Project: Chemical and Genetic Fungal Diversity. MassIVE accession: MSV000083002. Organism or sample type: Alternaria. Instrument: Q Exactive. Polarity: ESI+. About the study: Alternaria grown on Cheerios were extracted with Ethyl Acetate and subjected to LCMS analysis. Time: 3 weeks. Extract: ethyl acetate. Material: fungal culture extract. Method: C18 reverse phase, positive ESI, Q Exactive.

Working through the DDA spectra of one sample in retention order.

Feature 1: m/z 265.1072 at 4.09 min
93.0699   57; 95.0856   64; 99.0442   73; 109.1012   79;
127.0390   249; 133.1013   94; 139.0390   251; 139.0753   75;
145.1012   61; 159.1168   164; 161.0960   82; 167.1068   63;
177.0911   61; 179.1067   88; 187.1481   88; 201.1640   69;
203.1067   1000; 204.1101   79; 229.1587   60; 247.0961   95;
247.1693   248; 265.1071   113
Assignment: Assigned ions: 203.1067 C13H15O2+, 139.0390 C7H7O3+, 127.0390 C6H7O3+. The ion is C14H17O5+.

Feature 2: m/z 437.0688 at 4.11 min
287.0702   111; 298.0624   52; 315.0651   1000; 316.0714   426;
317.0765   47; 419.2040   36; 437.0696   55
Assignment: No annotation.

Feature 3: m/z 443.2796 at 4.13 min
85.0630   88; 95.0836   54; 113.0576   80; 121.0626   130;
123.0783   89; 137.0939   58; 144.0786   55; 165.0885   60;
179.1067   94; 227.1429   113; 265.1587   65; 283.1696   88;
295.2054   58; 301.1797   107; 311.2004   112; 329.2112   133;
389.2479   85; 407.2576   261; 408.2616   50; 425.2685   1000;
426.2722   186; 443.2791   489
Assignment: The ion is C27H39O5+.

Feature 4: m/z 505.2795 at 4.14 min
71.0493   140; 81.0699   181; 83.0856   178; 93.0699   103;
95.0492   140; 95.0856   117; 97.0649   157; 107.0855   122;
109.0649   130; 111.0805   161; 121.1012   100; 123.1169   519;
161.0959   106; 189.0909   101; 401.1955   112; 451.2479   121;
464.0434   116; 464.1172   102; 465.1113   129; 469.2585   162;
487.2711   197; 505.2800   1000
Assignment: The ion is C28H41O8+.

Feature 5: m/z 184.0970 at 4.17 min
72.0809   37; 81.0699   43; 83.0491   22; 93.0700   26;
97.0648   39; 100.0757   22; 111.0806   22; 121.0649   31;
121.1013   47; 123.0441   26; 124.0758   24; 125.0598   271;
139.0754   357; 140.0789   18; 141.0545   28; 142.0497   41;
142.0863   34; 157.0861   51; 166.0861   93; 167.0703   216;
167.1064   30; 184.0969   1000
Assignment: Fragment formulas: 139.0754 C8H11O2+, 125.0598 C7H9O2+. C9H14NO3+; most likely C9H13NO3 as [M+H]+. No structure assigned.
Possible structures for C9H13NO3 [M+H]+ (probability): 3-Aipta, CC(=O)C1=C(O)C(C(C)C)NC1=O: 0.15 | none of these: 0.85

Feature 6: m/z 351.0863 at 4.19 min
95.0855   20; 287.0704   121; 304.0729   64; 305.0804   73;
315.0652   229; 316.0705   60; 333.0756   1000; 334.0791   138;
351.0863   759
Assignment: Assigned ions: 333.0756 C20H13O5+, 315.0652 C20H11O4+, 305.0804 C19H13O4+, 287.0704 C19H11O3+. C20H15O6+; most likely C20H14O6 as [M+H]+. No structure assigned.
Possible structures for C20H14O6 [M+H]+ (probability): 4,7,8,9,10-pentahydroxy-8,9-dihydro-7H-perylen-3-one, O=C1C=Cc2c3ccc(O)c4c3c(c3ccc(O)c1c23)C(O)C(O)C4O: 0.23 | Stemphyltoxin II, O=C1CCC2(O)c3c(ccc(O)c31)-c1ccc(O)c3c1C2C1OC1C3=O: 0.20 | Alteichin, O=C1CC(O)C2c3c(ccc(O)c31)-c1ccc(O)c3c1C2(O)C=CC3=O: 0.16 | none of these: 0.41

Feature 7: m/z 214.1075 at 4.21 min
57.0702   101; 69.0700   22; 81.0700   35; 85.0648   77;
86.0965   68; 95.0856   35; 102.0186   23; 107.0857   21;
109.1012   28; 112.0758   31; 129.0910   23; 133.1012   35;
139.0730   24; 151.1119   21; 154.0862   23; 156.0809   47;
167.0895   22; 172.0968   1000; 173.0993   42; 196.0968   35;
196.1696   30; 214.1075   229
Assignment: Assigned ions: 172.0968 C8H14NO3+, 57.0702 C4H9+. The ion is C10H16NO4+.

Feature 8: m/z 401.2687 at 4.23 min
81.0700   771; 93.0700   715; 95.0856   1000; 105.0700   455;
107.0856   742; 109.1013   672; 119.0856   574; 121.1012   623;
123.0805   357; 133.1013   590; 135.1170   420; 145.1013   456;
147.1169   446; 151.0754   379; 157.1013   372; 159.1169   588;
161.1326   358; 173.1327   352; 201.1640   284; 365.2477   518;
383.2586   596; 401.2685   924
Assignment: Assigned ions: 95.0856 C7H11+, 81.0700 C6H9+. The ion is C25H37O4+.

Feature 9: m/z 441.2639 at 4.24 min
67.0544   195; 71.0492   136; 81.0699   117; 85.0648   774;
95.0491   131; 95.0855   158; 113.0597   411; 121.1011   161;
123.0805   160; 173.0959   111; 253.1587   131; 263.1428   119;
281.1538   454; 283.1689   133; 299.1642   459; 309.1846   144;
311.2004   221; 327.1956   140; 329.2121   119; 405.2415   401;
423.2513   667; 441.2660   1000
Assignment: Main product ions: 405.2415 C27H33O3+, 311.2004 C21H27O2+, 299.1642 C19H23O3+, 281.1538 C19H21O2+, 113.0597 C6H9O2+, 85.0648 C5H9O+. The ion is C27H37O5+.

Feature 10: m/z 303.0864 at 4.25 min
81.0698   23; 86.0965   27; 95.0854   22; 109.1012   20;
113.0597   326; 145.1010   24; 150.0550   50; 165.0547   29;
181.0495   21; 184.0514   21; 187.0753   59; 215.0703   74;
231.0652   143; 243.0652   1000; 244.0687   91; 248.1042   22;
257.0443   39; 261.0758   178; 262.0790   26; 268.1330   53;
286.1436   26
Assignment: The ion is C16H15O6+.

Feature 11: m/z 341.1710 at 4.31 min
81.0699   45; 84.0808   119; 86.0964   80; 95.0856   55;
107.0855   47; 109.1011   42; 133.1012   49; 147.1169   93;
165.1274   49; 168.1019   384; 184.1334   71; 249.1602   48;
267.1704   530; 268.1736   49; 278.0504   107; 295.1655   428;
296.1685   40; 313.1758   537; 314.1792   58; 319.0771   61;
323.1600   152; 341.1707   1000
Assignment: C16H25N2O6+; most likely C16H24N2O6 as [M+H]+. No structure assigned.

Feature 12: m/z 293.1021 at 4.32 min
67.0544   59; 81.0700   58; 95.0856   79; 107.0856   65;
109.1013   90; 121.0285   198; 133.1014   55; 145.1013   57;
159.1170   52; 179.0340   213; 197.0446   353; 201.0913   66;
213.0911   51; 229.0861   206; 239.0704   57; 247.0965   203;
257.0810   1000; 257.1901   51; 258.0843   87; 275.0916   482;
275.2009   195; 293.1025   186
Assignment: Assigned ions: 275.0916 C15H15O5+, 257.0810 C15H13O4+, 197.0446 C9H9O5+. C15H17O6+; most likely C15H16O6 as [M+H]+. No structure assigned.

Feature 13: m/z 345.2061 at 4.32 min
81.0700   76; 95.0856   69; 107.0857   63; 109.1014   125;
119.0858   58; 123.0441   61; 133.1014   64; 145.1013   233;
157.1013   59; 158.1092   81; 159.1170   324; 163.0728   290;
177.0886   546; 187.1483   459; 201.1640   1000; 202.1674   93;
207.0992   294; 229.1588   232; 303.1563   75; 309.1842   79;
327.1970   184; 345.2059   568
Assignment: The ion is C21H29O4+.

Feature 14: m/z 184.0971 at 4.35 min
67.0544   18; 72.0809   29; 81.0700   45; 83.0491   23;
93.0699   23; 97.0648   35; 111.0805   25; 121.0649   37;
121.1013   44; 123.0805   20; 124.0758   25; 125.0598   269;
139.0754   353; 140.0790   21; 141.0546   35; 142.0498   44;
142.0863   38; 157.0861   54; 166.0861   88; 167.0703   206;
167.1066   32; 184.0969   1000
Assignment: Main product ions: 139.0754 C8H11O2+, 125.0598 C7H9O2+. C9H14NO3+; most likely C9H13NO3 as [M+H]+. No structure assigned.
Possible structures for C9H13NO3 [M+H]+ (probability): 3-Aipta, CC(=O)C1=C(O)C(C(C)C)NC1=O: 0.15 | none of these: 0.85

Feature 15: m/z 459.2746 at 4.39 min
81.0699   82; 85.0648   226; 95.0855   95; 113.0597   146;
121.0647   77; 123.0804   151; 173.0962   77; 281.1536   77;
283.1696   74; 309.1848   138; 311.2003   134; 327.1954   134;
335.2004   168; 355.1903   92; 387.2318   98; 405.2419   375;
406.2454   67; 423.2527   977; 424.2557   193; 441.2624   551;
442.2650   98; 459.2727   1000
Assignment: Main product ions: 441.2624 C27H37O5+, 423.2527 C27H35O4+, 405.2419 C27H33O3+, 123.0804 C8H11O+, 113.0597 C6H9O2+, 85.0648 C5H9O+. The ion is C27H39O6+.

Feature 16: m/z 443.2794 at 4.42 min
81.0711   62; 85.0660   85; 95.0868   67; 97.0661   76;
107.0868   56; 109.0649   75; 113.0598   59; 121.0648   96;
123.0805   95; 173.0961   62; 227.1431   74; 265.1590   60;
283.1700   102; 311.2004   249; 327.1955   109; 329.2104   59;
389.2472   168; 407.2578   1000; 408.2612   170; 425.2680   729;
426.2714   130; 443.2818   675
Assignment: Fragment formulas: 425.2680 C27H37O4+, 407.2578 C27H35O3+. The ion is C27H39O5+.

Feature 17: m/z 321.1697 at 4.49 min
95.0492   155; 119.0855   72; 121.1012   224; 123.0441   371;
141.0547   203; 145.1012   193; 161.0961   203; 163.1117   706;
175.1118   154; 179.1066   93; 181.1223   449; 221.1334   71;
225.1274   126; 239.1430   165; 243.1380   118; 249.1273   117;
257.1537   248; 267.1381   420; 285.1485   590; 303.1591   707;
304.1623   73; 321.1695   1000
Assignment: C18H25O5+; most likely C18H24O5 as [M+H]+. No structure assigned.
Possible structures for C18H24O5 [M+H]+ (probability): CC12CCC3C(CCC4(O)C(O)C(=O)C=CC34O)C1CCC2=O: 0.04 | Tricycloalternarene L, CC(CCC(=O)O)C1=CCC2(C)OC3=C(CC12)C(=O)CCC3O: 0.03 | Tricycloalternarene a, CC(CCC(=O)O)C1=CCC2(C)OC3=C(CC12)C(=O)C(O)CC3: 0.03 | none of these: 0.90

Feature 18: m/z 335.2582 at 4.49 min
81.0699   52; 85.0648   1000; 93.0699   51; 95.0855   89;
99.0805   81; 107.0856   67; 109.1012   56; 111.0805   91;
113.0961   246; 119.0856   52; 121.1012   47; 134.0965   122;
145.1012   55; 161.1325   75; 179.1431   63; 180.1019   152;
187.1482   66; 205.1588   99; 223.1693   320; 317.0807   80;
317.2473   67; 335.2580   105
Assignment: Fragment formulas: 223.1693 C14H23O2+, 85.0648 C5H9O+. The ion is C21H35O3+.

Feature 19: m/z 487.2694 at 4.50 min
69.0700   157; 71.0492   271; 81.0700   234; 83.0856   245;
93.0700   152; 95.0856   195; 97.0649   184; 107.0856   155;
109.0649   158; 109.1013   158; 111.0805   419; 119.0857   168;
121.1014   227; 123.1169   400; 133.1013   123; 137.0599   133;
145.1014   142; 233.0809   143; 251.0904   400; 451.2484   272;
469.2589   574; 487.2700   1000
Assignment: Assigned ions: 469.2589 C28H37O6+, 451.2484 C28H35O5+, 111.0805 C7H11O+, 83.0856 C6H11+, 81.0700 C6H9+, 71.0492 C4H7O+. The ion is C28H39O7+.

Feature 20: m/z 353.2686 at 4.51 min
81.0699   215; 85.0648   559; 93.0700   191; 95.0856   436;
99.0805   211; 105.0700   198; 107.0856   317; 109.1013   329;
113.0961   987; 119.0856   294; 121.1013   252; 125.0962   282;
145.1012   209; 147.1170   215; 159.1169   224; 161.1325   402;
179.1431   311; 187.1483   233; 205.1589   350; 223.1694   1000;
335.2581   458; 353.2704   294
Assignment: Peaks explained: 335.2581 C21H35O3+, 223.1694 C14H23O2+, 161.1325 C12H17+, 113.0961 C7H13O+, 95.0856 C7H11+, 85.0648 C5H9O+. Ion formula probably C21H37O4+.

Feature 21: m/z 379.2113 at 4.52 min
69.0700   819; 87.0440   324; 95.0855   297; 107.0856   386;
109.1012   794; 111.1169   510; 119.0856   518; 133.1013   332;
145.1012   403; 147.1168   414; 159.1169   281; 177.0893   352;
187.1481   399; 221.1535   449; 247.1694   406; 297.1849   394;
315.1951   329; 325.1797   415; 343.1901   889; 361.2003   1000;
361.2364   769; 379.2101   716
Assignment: C21H31O6+; most likely C21H30O6 as [M+H]+. No structure assigned.

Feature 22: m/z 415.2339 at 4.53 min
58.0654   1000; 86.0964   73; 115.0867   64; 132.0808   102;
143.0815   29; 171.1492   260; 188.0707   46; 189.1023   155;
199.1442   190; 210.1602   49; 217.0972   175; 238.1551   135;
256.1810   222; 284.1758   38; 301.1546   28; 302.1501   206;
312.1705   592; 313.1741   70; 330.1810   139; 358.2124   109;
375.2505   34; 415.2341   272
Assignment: Fragments: 312.1705 C18H22N3O2+, 58.0654 C3H8N+. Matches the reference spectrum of Tentoxin. Formula C22H30N4O4, ion [M+H]+, structure CC(C)CC1NC(=O)C(C)N(C)C(=O)CNC(=O)C(=Cc2ccccc2)N(C)C1=O. Regioisomers cannot be ruled out by MS2.

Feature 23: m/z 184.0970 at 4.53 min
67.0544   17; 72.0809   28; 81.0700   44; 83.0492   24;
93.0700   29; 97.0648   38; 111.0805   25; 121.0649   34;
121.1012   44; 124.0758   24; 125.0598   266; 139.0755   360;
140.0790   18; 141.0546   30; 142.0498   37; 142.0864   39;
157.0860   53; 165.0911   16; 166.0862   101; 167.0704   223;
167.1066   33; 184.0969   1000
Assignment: Main product ions: 167.0704 C9H11O3+, 166.0862 C9H12NO2+, 139.0755 C8H11O2+, 125.0598 C7H9O2+. C9H14NO3+; most likely C9H13NO3 as [M+H]+. No structure assigned.
Possible structures for C9H13NO3 [M+H]+ (probability): 3-Aipta, CC(=O)C1=C(O)C(C(C)C)NC1=O: 0.15 | none of these: 0.85

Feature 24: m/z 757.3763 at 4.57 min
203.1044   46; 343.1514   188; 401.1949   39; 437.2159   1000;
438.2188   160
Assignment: Unassigned.

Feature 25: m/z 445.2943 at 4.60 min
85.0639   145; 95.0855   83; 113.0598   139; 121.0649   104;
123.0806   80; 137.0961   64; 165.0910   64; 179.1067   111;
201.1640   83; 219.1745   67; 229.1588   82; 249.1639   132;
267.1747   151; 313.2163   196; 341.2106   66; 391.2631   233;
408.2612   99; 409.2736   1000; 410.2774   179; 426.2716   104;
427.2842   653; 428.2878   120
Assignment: No annotation.
